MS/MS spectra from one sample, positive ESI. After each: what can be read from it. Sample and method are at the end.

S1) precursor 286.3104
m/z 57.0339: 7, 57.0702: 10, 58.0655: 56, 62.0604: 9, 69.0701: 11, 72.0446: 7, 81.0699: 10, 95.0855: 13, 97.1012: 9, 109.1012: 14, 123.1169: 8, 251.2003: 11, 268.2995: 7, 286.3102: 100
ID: Fragment formulas: 109.1012 C8H13+, 95.0855 C7H11+, 58.0655 C3H8N+. Ion formula C18H40NO+; adduct and structure open. Retention 5.4 min.

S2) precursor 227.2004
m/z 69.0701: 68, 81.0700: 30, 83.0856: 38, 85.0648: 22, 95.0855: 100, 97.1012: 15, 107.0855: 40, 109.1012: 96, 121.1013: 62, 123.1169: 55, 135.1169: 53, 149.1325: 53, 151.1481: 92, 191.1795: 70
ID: Fragment formulas: 191.1795 C14H23+, 151.1481 C11H19+, 149.1325 C11H17+, 109.1012 C8H13+, 95.0855 C7H11+, 69.0701 C5H9+. Ion formula C14H27O2+; adduct and structure open. Retention 4.8 min.

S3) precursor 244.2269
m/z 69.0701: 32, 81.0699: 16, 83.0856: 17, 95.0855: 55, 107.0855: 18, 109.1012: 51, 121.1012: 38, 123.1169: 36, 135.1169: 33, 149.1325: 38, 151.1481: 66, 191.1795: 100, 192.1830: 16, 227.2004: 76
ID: Peaks explained: 227.2004 C14H27O2+, 191.1795 C14H23+, 151.1481 C11H19+, 95.0855 C7H11+. Ion formula C14H30NO2+; adduct and structure open. Retention 4.8 min.

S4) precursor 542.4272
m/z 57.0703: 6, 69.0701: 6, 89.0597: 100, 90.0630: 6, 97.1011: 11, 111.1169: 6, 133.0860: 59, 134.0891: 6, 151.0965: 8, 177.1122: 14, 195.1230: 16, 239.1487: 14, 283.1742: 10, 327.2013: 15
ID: Fragment formulas: 195.1230 C8H19O5+, 133.0860 C6H13O3+, 89.0597 C4H9O2+. Likely formula C27H56O9 ([M+NH4]+, ion C27H60NO9+). Retention 4.8 min.

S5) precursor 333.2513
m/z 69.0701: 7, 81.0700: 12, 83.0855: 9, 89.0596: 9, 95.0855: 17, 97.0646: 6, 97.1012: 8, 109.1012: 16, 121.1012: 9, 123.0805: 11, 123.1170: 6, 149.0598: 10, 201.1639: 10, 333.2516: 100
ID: Ion formula C18H34N2NaO2+; adduct and structure open. Another ion of the same compound would help confirm this. Retention 4.7 min.

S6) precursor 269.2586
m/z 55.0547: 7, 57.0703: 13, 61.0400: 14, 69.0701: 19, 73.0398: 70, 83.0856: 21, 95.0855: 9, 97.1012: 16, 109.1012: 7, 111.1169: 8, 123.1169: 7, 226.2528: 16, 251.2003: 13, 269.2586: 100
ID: Assigned ions: 226.2528 C15H32N+, 97.1012 C7H13+, 83.0856 C6H11+, 73.0398 C2H5N2O+, 69.0701 C5H9+, 57.0703 C4H9+. Ion formula C16H33N2O+; adduct and structure open. Retention 5.0 min.

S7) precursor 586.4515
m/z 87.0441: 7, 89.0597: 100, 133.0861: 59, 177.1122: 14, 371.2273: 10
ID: Peaks explained: 371.2273 C16H35O9+, 177.1122 C8H17O4+, 133.0861 C6H13O3+, 89.0597 C4H9O2+, 87.0441 C4H7O2+. Likely formula C29H60O10 ([M+NH4]+, ion C29H64NO10+). Retention 4.6 min.

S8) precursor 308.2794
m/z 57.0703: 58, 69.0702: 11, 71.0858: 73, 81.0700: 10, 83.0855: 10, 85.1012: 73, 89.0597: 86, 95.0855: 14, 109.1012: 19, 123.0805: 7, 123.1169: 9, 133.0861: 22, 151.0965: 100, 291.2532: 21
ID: Assigned ions: 151.0965 C6H15O4+, 85.1012 C6H13+, 71.0858 C5H11+. Likely formula C16H34O4 ([M+NH4]+, ion C16H38NO4+). Likely class: Organooxygen compounds. Retention 5.1 min.
Possible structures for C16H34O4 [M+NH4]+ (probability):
- 2-[2-(2-decoxyethoxy)ethoxy]ethanol, CCCCCCCCCCOCCOCCOCCO (49%)
- 2-[2-[2-(8-methylnonoxy)ethoxy]ethoxy]ethanol, CC(C)CCCCCCCOCCOCCOCCO (14%)
- 2-[2-[2-(3-methylnonoxy)ethoxy]ethoxy]ethanol, CCCCCCC(C)CCOCCOCCOCCO (6%)
- 2-[2-[2-(7-methylnonoxy)ethoxy]ethoxy]ethanol, CCC(C)CCCCCCOCCOCCOCCO (4%)
- not listed (27%)

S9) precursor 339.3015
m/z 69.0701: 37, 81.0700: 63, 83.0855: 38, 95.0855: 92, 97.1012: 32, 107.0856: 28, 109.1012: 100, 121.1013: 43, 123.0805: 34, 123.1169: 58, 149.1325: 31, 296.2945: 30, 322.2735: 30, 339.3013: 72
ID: Peaks explained: 109.1012 C8H13+, 95.0855 C7H11+. Ion formula probably C20H39N2O2+. Retention 5.2 min.

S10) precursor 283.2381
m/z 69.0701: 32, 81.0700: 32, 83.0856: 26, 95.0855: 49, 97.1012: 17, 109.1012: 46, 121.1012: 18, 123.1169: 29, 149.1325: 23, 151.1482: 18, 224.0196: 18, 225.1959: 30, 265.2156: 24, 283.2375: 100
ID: Assigned ions: 109.1012 C8H13+, 95.0855 C7H11+. Precursor ion composition C16H31N2O2+; no structure assigned. Retention 4.8 min.

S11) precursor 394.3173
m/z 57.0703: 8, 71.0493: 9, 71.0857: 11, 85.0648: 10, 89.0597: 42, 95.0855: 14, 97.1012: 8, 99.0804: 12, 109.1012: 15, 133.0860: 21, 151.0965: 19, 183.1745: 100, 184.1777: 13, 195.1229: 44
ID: Fragment formulas: 195.1229 C8H19O5+, 183.1745 C12H23O+, 133.0860 C6H13O3+, 89.0597 C4H9O2+. Likely formula C20H40O6 ([M+NH4]+, ion C20H44NO6+). Retention 4.7 min.

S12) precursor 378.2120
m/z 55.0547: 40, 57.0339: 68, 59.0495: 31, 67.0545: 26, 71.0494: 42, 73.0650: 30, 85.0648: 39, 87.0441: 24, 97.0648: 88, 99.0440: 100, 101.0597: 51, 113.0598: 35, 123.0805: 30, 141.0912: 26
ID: Peaks explained: 99.0440 C5H7O2+, 97.0648 C6H9O+. Ion formula probably C17H32NO8+. Retention 4.7 min.

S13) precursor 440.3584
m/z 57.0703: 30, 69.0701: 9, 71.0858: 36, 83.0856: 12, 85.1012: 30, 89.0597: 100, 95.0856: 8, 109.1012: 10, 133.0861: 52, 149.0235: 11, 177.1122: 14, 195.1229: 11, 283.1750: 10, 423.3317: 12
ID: Peaks explained: 133.0861 C6H13O3+, 89.0597 C4H9O2+, 71.0858 C5H11+, 57.0703 C4H9+. Likely formula C22H46O7 ([M+NH4]+, ion C22H50NO7+). Likely class: Organooxygen compounds. Retention 5.2 min.
Possible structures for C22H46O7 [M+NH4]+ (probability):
- CCCCCCCCCCOCCOCCOCCOCCOCCOCCO (43%)
- CC(C)CCCCCCCOCCOCCOCCOCCOCCOCCO (4%)
- not listed (53%)

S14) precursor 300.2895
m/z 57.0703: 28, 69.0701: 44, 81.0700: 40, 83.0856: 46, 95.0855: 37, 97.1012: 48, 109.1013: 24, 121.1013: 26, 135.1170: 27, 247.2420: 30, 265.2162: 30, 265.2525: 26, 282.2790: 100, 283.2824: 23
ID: Fragment formulas: 282.2790 C18H36NO+, 97.1012 C7H13+, 83.0856 C6H11+, 69.0701 C5H9+. Ion formula C18H38NO2+; adduct and structure open. Likely class: Fatty Acyls. Retention 5.5 min.

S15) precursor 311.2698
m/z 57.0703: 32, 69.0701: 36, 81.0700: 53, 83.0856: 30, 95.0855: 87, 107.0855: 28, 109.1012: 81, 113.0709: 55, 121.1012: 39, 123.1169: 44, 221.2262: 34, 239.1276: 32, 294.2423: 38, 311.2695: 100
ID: Fragment formulas: 113.0709 C5H9N2O+, 109.1012 C8H13+, 95.0855 C7H11+. Ion formula C18H35N2O2+; adduct and structure open. Retention 4.9 min.

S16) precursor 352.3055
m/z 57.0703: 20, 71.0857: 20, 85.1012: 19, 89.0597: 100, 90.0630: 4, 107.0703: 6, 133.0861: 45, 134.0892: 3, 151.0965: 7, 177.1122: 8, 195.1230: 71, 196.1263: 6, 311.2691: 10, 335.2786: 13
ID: Fragments: 195.1230 C8H19O5+, 71.0857 C5H11+, 57.0703 C4H9+. Likely formula C18H38O5 ([M+NH4]+, ion C18H42NO5+). Likely class: Organooxygen compounds. Retention 5.4 min.
Possible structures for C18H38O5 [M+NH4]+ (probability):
- 2-[2-[2-(2-decoxyethoxy)ethoxy]ethoxy]ethanol, CCCCCCCCCCOCCOCCOCCOCCO (37%)
- 2-[2-[2-[2-(8-methylnonoxy)ethoxy]ethoxy]ethoxy]ethanol, CC(C)CCCCCCCOCCOCCOCCOCCO (5%)
- not listed (58%)

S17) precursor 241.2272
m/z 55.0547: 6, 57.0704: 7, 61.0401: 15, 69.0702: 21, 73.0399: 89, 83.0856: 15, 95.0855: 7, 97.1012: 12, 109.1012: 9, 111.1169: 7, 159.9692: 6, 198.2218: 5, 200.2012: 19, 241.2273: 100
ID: Main product ions: 73.0399 C2H5N2O+, 69.0702 C5H9+. Likely formula C14H28N2O ([M+H]+, ion C14H29N2O+). Retention 5.1 min.
Possible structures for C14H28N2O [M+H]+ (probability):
- 4-undecylimidazolidin-2-one, CCCCCCCCCCCC1CNC(=O)N1 (8%)
- 5,5-dipentyl-1,3-diazinan-2-one, CCCCCC1(CCCCC)CNC(=O)NC1 (7%)
- 4,5,6-tri(propan-2-yl)-1,3-diazepan-2-one, CC(C)C1CNC(=O)NC(C(C)C)C1C(C)C (4%)
- CCCCCC1(CCCCC)CCNC(=O)N1 (in silico) (3%)
- not listed (78%)

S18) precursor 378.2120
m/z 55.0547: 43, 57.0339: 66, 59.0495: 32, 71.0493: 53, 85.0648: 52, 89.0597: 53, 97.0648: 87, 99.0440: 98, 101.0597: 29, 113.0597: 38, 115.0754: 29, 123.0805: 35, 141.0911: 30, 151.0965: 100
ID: Likely formula C17H28O8 ([M+NH4]+, ion C17H32NO8+). Retention 4.9 min.
Possible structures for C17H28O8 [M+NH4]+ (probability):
- C(OCC(COCC1CO1)(COCC1CO1)COCC1CO1)C1CO1 (37%)
- not listed (63%)

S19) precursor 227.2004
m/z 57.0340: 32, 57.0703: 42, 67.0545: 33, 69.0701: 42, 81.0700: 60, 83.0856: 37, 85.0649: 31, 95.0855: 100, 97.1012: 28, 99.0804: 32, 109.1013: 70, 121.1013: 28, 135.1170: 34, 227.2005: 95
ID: Fragment formulas: 109.1013 C8H13+, 95.0855 C7H11+, 83.0856 C6H11+, 81.0700 C6H9+, 69.0701 C5H9+, 57.0703 C4H9+. Likely formula C14H26O2 ([M+H]+, ion C14H27O2+). Retention 5.1 min.

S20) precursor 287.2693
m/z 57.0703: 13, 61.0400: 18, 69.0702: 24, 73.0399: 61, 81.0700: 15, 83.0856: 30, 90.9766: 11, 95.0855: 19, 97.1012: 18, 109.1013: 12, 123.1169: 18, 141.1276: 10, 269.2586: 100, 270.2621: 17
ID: Fragment formulas: 269.2586 C16H33N2O+, 83.0856 C6H11+, 73.0399 C2H5N2O+. Likely formula C16H34N2O2 ([M+H]+, ion C16H35N2O2+). Retention 5.0 min.

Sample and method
MS platform: Q Exactive
This injection: run type: blank
Data set: Mice GI lumen contents
Tags: Metabolomics, Mice, Mice GI contents
MassIVE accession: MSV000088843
